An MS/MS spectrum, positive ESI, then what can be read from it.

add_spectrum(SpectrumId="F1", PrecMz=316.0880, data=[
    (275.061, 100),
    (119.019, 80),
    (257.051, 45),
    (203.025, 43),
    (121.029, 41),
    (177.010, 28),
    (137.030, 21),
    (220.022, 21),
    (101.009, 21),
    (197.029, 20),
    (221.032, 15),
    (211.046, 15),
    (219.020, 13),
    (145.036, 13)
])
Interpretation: Not annotated. Collision energy 27.5.

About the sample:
Species named by the depositors: Schisandra chinensis
Instrument: Q Exactive
Dataset: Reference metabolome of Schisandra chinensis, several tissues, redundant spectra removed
